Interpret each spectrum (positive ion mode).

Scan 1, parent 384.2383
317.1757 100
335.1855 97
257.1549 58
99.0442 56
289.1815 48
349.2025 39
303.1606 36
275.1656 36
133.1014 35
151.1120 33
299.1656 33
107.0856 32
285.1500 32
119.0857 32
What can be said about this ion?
Likely formula C20H30O6 ([M+NH4]+, ion C20H34NO6+). Retention 9.9 min.
Peak assignments: 99.0442 = C5H7O2+ | 107.0856 = C8H11+ | 119.0857 = C9H11+ | 133.1014 = C10H13+ | 151.1120 = C10H15O+ | 257.1549 = C17H21O2+ | 317.1757 = C19H25O4+ | 335.1855 = C19H27O5+ | 349.2025 = C20H29O5+

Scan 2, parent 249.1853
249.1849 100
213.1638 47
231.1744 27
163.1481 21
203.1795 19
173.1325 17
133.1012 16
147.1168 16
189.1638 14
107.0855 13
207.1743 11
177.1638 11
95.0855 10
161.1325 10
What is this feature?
Likely formula C16H24O2 ([M+H]+, ion C16H25O2+). Retention 10.0 min.
Peak assignments: 95.0855 = C7H11+ | 107.0855 = C8H11+ | 133.1012 = C10H13+ | 147.1168 = C11H15+ | 161.1325 = C12H17+ | 163.1481 = C12H19+ | 173.1325 = C13H17+ | 177.1638 = C13H21+ | 189.1638 = C14H21+ | 203.1795 = C15H23+ | 207.1743 = C14H23O+ | 213.1638 = C16H21+ | 231.1744 = C16H23O+ | 249.1849 = precursor

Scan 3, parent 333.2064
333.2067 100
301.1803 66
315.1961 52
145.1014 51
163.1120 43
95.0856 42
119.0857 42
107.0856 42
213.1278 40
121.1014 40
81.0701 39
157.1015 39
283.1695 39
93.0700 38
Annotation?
Composition C20H29O4+; not identified further. Retention 10.0 min.
Peak assignments: 81.0701 = C6H9+ | 93.0700 = C7H9+ | 95.0856 = C7H11+ | 107.0856 = C8H11+ | 119.0857 = C9H11+ | 121.1014 = C9H13+ | 145.1014 = C11H13+ | 157.1015 = C12H13+ | 163.1120 = C11H15O+ | 213.1278 = C15H17O+ | 283.1695 = C19H23O2+ | 301.1803 = C19H25O3+ | 315.1961 = C20H27O3+ | 333.2067 = precursor

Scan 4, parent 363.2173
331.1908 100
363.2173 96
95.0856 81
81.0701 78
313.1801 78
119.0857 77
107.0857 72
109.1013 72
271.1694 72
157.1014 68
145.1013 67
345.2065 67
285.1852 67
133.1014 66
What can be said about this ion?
Composition C21H31O5+; not identified further. Retention 10.0 min.
Peak assignments: 81.0701 = C6H9+ | 95.0856 = C7H11+ | 107.0857 = C8H11+ | 109.1013 = C8H13+ | 119.0857 = C9H11+ | 133.1014 = C10H13+ | 145.1013 = C11H13+ | 157.1014 = C12H13+ | 271.1694 = C18H23O2+ | 285.1852 = C19H25O2+ | 313.1801 = C20H25O3+ | 331.1908 = C20H27O4+ | 345.2065 = C21H29O4+ | 363.2173 = precursor

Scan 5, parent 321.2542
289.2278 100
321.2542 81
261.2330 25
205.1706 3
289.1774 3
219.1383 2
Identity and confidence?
Likely formula C19H32N2O2 ([M+H]+, ion C19H33N2O2+). Retention 10.1 min.
Peak assignments: 261.2330 = C17H29N2+ | 289.2278 = C18H29N2O+ | 321.2542 = precursor

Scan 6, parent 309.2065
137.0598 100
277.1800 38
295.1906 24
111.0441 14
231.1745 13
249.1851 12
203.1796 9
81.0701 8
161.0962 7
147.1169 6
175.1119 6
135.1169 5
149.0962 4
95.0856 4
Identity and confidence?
Composition C18H29O4+; not identified further. Retention 10.1 min.
Peak assignments: 81.0701 = C6H9+ | 95.0856 = C7H11+ | 111.0441 = C6H7O2+ | 135.1169 = C10H15+ | 137.0598 = C8H9O2+ | 147.1169 = C11H15+ | 149.0962 = C10H13O+ | 161.0962 = C11H13O+ | 175.1119 = C12H15O+ | 203.1796 = C15H23+ | 231.1745 = C16H23O+ | 249.1851 = C16H25O2+ | 277.1800 = C17H25O3+ | 295.1906 = C17H27O4+

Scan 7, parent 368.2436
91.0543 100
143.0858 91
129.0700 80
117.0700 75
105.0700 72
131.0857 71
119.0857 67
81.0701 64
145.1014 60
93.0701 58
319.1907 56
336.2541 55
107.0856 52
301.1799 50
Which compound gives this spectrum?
Composition C20H34NO5+; not identified further. Retention 10.1 min.
Peak assignments: 81.0701 = C6H9+ | 91.0543 = C7H7+ | 93.0701 = C7H9+ | 105.0700 = C8H9+ | 107.0856 = C8H11+ | 117.0700 = C9H9+ | 119.0857 = C9H11+ | 129.0700 = C10H9+ | 131.0857 = C10H11+ | 143.0858 = C11H11+ | 145.1014 = C11H13+ | 301.1799 = C19H25O3+ | 319.1907 = C19H27O4+

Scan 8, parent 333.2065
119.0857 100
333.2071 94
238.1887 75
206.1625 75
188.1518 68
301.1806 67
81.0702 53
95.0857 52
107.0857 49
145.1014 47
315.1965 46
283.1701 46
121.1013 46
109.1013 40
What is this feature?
Composition C20H29O4+; not identified further. Retention 10.1 min.
Peak assignments: 81.0702 = C6H9+ | 95.0857 = C7H11+ | 107.0857 = C8H11+ | 109.1013 = C8H13+ | 119.0857 = C9H11+ | 121.1013 = C9H13+ | 145.1014 = C11H13+ | 283.1701 = C19H23O2+ | 301.1806 = C19H25O3+ | 315.1965 = C20H27O3+ | 333.2071 = precursor

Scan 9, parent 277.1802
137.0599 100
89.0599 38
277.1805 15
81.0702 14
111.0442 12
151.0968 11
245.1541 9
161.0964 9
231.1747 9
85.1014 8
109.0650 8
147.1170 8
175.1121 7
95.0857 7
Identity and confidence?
Composition C17H25O3+; not identified further. Retention 10.1 min.
Peak assignments: 81.0702 = C6H9+ | 85.1014 = C6H13+ | 95.0857 = C7H11+ | 109.0650 = C7H9O+ | 111.0442 = C6H7O2+ | 137.0599 = C8H9O2+ | 147.1170 = C11H15+ | 161.0964 = C11H13O+ | 175.1121 = C12H15O+ | 231.1747 = C16H23O+ | 245.1541 = C16H21O2+ | 277.1805 = precursor

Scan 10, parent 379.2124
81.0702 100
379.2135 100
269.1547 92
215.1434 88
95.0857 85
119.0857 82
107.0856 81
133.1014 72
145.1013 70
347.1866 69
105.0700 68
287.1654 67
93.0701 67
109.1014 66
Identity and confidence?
Composition C21H31O6+; not identified further. Retention 10.1 min.
Peak assignments: 81.0702 = C6H9+ | 93.0701 = C7H9+ | 95.0857 = C7H11+ | 105.0700 = C8H9+ | 107.0856 = C8H11+ | 109.1014 = C8H13+ | 119.0857 = C9H11+ | 133.1014 = C10H13+ | 145.1013 = C11H13+ | 215.1434 = C15H19O+ | 269.1547 = C18H21O2+ | 287.1654 = C18H23O3+ | 347.1866 = C20H27O5+ | 379.2135 = precursor

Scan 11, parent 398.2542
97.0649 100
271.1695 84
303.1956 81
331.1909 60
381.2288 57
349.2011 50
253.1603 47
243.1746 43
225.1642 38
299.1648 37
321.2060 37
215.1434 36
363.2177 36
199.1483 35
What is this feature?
Likely formula C21H32O6 ([M+NH4]+, ion C21H36NO6+). Retention 10.1 min.
Peak assignments: 97.0649 = C6H9O+ | 199.1483 = C15H19+ | 215.1434 = C15H19O+ | 271.1695 = C18H23O2+ | 299.1648 = C19H23O3+ | 303.1956 = C19H27O3+ | 321.2060 = C19H29O4+ | 331.1909 = C20H27O4+ | 349.2011 = C20H29O5+ | 363.2177 = C21H31O5+ | 381.2288 = C21H33O6+

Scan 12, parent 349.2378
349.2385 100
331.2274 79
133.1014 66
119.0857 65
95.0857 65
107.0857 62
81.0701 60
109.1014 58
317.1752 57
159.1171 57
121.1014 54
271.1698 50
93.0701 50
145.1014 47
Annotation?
Composition C21H33O4+; not identified further. Retention 10.1 min.
Peak assignments: 81.0701 = C6H9+ | 93.0701 = C7H9+ | 95.0857 = C7H11+ | 107.0857 = C8H11+ | 109.1014 = C8H13+ | 119.0857 = C9H11+ | 121.1014 = C9H13+ | 133.1014 = C10H13+ | 145.1014 = C11H13+ | 159.1171 = C12H15+ | 271.1698 = C18H23O2+ | 331.2274 = C21H31O3+ | 349.2385 = precursor

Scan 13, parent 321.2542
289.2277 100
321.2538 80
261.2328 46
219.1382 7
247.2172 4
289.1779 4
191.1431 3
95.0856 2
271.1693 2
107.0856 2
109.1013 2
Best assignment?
Likely formula C19H32N2O2 ([M+H]+, ion C19H33N2O2+). Retention 10.2 min.
Peak assignments: 219.1382 = C14H19O2+ | 261.2328 = C17H29N2+ | 289.2277 = C18H29N2O+ | 321.2538 = precursor

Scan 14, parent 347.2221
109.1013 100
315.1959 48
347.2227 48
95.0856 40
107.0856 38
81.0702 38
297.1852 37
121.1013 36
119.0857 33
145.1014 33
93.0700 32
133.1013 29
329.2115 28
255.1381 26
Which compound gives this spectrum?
Likely formula C21H30O4 ([M+H]+, ion C21H31O4+). Retention 10.2 min.
Peak assignments: 81.0702 = C6H9+ | 93.0700 = C7H9+ | 95.0856 = C7H11+ | 107.0856 = C8H11+ | 109.1013 = C8H13+ | 119.0857 = C9H11+ | 121.1013 = C9H13+ | 133.1013 = C10H13+ | 145.1014 = C11H13+ | 297.1852 = C20H25O2+ | 315.1959 = C20H27O3+ | 329.2115 = C21H29O3+ | 347.2227 = precursor

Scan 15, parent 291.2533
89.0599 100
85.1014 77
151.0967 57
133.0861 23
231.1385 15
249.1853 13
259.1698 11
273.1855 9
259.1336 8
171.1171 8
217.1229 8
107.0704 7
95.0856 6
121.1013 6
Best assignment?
Likely formula C16H34O4 ([M+H]+, ion C16H35O4+). Class: Organooxygen compounds. Retention 10.2 min.
Peak assignments: 85.1014 = C6H13+ | 95.0856 = C7H11+ | 107.0704 = C4H11O3+ | 121.1013 = C9H13+ | 151.0967 = C6H15O4+
Possible structures for C16H34O4 [M+H]+ (probability): 0.30 2-[2-(2-decoxyethoxy)ethoxy]ethanol, CCCCCCCCCCOCCOCCOCCO | 0.16 2-[2-[2-(8-methylnonoxy)ethoxy]ethoxy]ethanol, CC(C)CCCCCCCOCCOCCOCCO | 0.06 2-[2-[2-(7-methylnonoxy)ethoxy]ethoxy]ethanol, CCC(C)CCCCCCOCCOCCOCCO | 0.06 2-[2-[2-(3-methylnonoxy)ethoxy]ethoxy]ethanol, CCCCCCC(C)CCOCCOCCOCCO | 0.42 none of these

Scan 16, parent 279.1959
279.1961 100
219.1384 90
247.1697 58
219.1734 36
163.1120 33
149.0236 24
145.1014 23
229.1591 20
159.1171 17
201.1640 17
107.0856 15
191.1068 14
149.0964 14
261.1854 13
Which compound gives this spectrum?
Composition C17H27O3+; not identified further. Retention 10.2 min.
Peak assignments: 107.0856 = C8H11+ | 145.1014 = C11H13+ | 149.0964 = C10H13O+ | 159.1171 = C12H15+ | 163.1120 = C11H15O+ | 191.1068 = C12H15O2+ | 201.1640 = C15H21+ | 219.1384 = C14H19O2+ | 229.1591 = C16H21O+ | 247.1697 = C16H23O2+ | 261.1854 = C17H25O2+ | 279.1961 = precursor

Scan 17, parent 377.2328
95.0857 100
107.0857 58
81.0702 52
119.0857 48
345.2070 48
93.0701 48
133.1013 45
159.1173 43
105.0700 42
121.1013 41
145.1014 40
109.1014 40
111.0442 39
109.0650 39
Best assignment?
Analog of 5-[5-(acetyloxymethyl)-1,2,4a-trimethyl-7-oxo-3,4,8,8a-tetrahydro-2H-naphthalen-1-yl]-3-methylpentanoic acid (CC(=O)OCC1=CC(=O)CC2C1(C)CCC(C)C2(C)CCC(C)CC(=O)O); mass difference -2.0157, -H2. Formula C22H32O5, [M+H]+. The formula is firmer than the structure. Retention 10.3 min.
Peak assignments: 81.0702 = C6H9+ | 93.0701 = C7H9+ | 95.0857 = C7H11+ | 105.0700 = C8H9+ | 107.0857 = C8H11+ | 109.0650 = C7H9O+ | 109.1014 = C8H13+ | 119.0857 = C9H11+ | 121.1013 = C9H13+ | 133.1013 = C10H13+ | 145.1014 = C11H13+ | 159.1173 = C12H15+

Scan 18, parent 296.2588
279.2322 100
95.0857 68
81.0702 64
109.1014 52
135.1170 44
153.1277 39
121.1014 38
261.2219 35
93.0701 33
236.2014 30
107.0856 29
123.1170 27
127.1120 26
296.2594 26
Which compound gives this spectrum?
Composition C18H34NO2+; not identified further. Retention 10.3 min.
Peak assignments: 81.0702 = C6H9+ | 93.0701 = C7H9+ | 95.0857 = C7H11+ | 107.0856 = C8H11+ | 109.1014 = C8H13+ | 121.1014 = C9H13+ | 123.1170 = C9H15+ | 127.1120 = C8H15O+ | 135.1170 = C10H15+ | 153.1277 = C10H17O+ | 236.2014 = C15H26NO+ | 261.2219 = C18H29O+ | 279.2322 = C18H31O2+ | 296.2594 = precursor

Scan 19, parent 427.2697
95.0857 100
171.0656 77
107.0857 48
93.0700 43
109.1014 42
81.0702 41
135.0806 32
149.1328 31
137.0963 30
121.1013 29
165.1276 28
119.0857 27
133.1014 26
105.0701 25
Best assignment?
Likely formula C23H38O7 ([M+H]+, ion C23H39O7+). Retention 10.3 min.
Peak assignments: 81.0702 = C6H9+ | 93.0700 = C7H9+ | 95.0857 = C7H11+ | 105.0701 = C8H9+ | 107.0857 = C8H11+ | 109.1014 = C8H13+ | 119.0857 = C9H11+ | 121.1013 = C9H13+ | 133.1014 = C10H13+ | 135.0806 = C9H11O+ | 137.0963 = C9H13O+ | 149.1328 = C11H17+ | 165.1276 = C11H17O+ | 171.0656 = C8H11O4+

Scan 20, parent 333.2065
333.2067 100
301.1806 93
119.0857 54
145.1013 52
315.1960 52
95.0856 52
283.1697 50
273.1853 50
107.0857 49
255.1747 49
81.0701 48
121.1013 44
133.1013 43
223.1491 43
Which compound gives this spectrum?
Composition C20H29O4+; not identified further. Retention 10.3 min.
Peak assignments: 81.0701 = C6H9+ | 95.0856 = C7H11+ | 107.0857 = C8H11+ | 119.0857 = C9H11+ | 121.1013 = C9H13+ | 133.1013 = C10H13+ | 145.1013 = C11H13+ | 223.1491 = C17H19+ | 255.1747 = C18H23O+ | 273.1853 = C18H25O2+ | 283.1697 = C19H23O2+ | 301.1806 = C19H25O3+ | 315.1960 = C20H27O3+ | 333.2067 = precursor

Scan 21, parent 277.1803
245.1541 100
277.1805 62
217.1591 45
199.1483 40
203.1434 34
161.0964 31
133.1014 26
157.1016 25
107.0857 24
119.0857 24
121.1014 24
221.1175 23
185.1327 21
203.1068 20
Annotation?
Composition C17H25O3+; not identified further. Retention 10.3 min.
Peak assignments: 107.0857 = C8H11+ | 119.0857 = C9H11+ | 121.1014 = C9H13+ | 133.1014 = C10H13+ | 157.1016 = C12H13+ | 161.0964 = C11H13O+ | 185.1327 = C14H17+ | 199.1483 = C15H19+ | 203.1068 = C13H15O2+ | 203.1434 = C14H19O+ | 217.1591 = C15H21O+ | 221.1175 = C13H17O3+ | 245.1541 = C16H21O2+ | 277.1805 = precursor

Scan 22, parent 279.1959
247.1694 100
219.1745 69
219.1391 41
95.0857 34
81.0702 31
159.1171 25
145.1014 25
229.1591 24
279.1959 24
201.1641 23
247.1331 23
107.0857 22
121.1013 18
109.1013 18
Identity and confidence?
Composition C17H27O3+; not identified further. Retention 10.4 min.
Peak assignments: 81.0702 = C6H9+ | 95.0857 = C7H11+ | 107.0857 = C8H11+ | 109.1013 = C8H13+ | 121.1013 = C9H13+ | 145.1014 = C11H13+ | 159.1171 = C12H15+ | 201.1641 = C15H21+ | 219.1391 = C14H19O2+ | 219.1745 = C15H23O+ | 229.1591 = C16H21O+ | 247.1694 = C16H23O2+ | 279.1959 = precursor

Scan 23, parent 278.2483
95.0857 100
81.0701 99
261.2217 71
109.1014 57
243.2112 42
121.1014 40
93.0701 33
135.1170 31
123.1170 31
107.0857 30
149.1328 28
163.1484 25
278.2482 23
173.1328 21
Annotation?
Composition C18H32NO+; not identified further. Retention 10.4 min.
Peak assignments: 81.0701 = C6H9+ | 93.0701 = C7H9+ | 95.0857 = C7H11+ | 107.0857 = C8H11+ | 109.1014 = C8H13+ | 121.1014 = C9H13+ | 123.1170 = C9H15+ | 135.1170 = C10H15+ | 149.1328 = C11H17+ | 163.1484 = C12H19+ | 243.2112 = C18H27+ | 261.2217 = C18H29O+ | 278.2482 = precursor

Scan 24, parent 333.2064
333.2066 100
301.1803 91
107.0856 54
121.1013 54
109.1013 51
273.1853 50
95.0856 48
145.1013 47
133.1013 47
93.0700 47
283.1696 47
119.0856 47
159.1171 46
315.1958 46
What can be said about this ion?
Composition C20H29O4+; not identified further. Retention 10.4 min.
Peak assignments: 93.0700 = C7H9+ | 95.0856 = C7H11+ | 107.0856 = C8H11+ | 109.1013 = C8H13+ | 119.0856 = C9H11+ | 121.1013 = C9H13+ | 133.1013 = C10H13+ | 145.1013 = C11H13+ | 159.1171 = C12H15+ | 273.1853 = C18H25O2+ | 283.1696 = C19H23O2+ | 301.1803 = C19H25O3+ | 315.1958 = C20H27O3+ | 333.2066 = precursor

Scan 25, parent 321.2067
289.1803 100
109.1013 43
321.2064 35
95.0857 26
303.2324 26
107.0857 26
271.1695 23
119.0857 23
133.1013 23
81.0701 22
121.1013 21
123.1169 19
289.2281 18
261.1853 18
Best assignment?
Composition C19H29O4+; not identified further. Retention 10.4 min.
Peak assignments: 81.0701 = C6H9+ | 95.0857 = C7H11+ | 107.0857 = C8H11+ | 109.1013 = C8H13+ | 119.0857 = C9H11+ | 121.1013 = C9H13+ | 123.1169 = C9H15+ | 133.1013 = C10H13+ | 261.1853 = C17H25O2+ | 271.1695 = C18H23O2+ | 289.1803 = C18H25O3+ | 321.2064 = precursor

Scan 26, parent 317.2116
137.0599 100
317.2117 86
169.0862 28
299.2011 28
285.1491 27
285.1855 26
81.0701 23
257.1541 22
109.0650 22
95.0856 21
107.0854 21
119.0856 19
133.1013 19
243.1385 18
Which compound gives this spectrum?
Composition C20H29O3+; not identified further. Retention 10.4 min.
Peak assignments: 81.0701 = C6H9+ | 95.0856 = C7H11+ | 107.0854 = C8H11+ | 109.0650 = C7H9O+ | 119.0856 = C9H11+ | 133.1013 = C10H13+ | 137.0599 = C8H9O2+ | 169.0862 = C9H13O3+ | 243.1385 = C16H19O2+ | 257.1541 = C17H21O2+ | 285.1855 = C19H25O2+ | 299.2011 = C20H27O2+ | 317.2117 = precursor

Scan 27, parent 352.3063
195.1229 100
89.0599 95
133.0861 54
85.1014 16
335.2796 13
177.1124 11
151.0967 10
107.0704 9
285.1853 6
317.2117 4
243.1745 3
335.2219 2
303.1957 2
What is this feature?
Likely formula C18H38O5 ([M+NH4]+, ion C18H42NO5+). Class: Organooxygen compounds. Retention 10.4 min.
Peak assignments: 85.1014 = C6H13+ | 107.0704 = C4H11O3+ | 151.0967 = C6H15O4+ | 195.1229 = C8H19O5+ | 335.2796 = C18H39O5+
Possible structures for C18H38O5 [M+NH4]+ (probability): 0.37 2-[2-[2-(2-decoxyethoxy)ethoxy]ethoxy]ethanol, CCCCCCCCCCOCCOCCOCCOCCO | 0.05 2-[2-[2-[2-(8-methylnonoxy)ethoxy]ethoxy]ethoxy]ethanol, CC(C)CCCCCCCOCCOCCOCCOCCO | 0.58 none of these

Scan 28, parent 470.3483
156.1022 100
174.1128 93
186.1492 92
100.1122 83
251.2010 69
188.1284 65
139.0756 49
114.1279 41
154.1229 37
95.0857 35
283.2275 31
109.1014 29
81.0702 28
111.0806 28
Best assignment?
Composition C26H48NO6+; not identified further. Retention 10.4 min.
Peak assignments: 81.0702 = C6H9+ | 95.0857 = C7H11+ | 100.1122 = C6H14N+ | 109.1014 = C8H13+ | 111.0806 = C7H11O+ | 114.1279 = C7H16N+ | 139.0756 = C8H11O2+ | 154.1229 = C9H16NO+ | 156.1022 = C8H14NO2+ | 174.1128 = C8H16NO3+ | 186.1492 = C10H20NO2+ | 188.1284 = C9H18NO3+ | 251.2010 = C16H27O2+ | 283.2275 = C17H31O3+

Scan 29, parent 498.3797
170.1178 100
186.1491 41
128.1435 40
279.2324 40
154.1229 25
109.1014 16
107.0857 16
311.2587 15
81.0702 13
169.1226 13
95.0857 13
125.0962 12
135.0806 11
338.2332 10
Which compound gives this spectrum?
Likely formula C28H51NO6 ([M+H]+, ion C28H52NO6+). Retention 10.5 min.
Peak assignments: 81.0702 = C6H9+ | 95.0857 = C7H11+ | 107.0857 = C8H11+ | 109.1014 = C8H13+ | 125.0962 = C8H13O+ | 128.1435 = C8H18N+ | 135.0806 = C9H11O+ | 154.1229 = C9H16NO+ | 169.1226 = C10H17O2+ | 170.1178 = C9H16NO2+ | 186.1491 = C10H20NO2+ | 279.2324 = C18H31O2+ | 311.2587 = C19H35O3+ | 338.2332 = C19H32NO4+

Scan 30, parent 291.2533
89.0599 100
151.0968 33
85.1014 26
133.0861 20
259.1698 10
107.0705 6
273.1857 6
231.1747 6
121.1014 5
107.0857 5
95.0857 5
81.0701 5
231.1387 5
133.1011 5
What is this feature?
Likely formula C16H34O4 ([M+H]+, ion C16H35O4+). Class: Organooxygen compounds. Retention 10.5 min.
Peak assignments: 81.0701 = C6H9+ | 85.1014 = C6H13+ | 95.0857 = C7H11+ | 107.0705 = C4H11O3+ | 107.0857 = C8H11+ | 121.1014 = C9H13+ | 133.1011 = C10H13+ | 151.0968 = C6H15O4+
Possible structures for C16H34O4 [M+H]+ (probability): 0.30 2-[2-(2-decoxyethoxy)ethoxy]ethanol, CCCCCCCCCCOCCOCCOCCO | 0.16 2-[2-[2-(8-methylnonoxy)ethoxy]ethoxy]ethanol, CC(C)CCCCCCCOCCOCCOCCO | 0.06 2-[2-[2-(7-methylnonoxy)ethoxy]ethoxy]ethanol, CCC(C)CCCCCCOCCOCCOCCO | 0.06 2-[2-[2-(3-methylnonoxy)ethoxy]ethoxy]ethanol, CCCCCCC(C)CCOCCOCCOCCO | 0.42 none of these

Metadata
Source given for the study: environmental samples
Acquired on: Q Exactive
Study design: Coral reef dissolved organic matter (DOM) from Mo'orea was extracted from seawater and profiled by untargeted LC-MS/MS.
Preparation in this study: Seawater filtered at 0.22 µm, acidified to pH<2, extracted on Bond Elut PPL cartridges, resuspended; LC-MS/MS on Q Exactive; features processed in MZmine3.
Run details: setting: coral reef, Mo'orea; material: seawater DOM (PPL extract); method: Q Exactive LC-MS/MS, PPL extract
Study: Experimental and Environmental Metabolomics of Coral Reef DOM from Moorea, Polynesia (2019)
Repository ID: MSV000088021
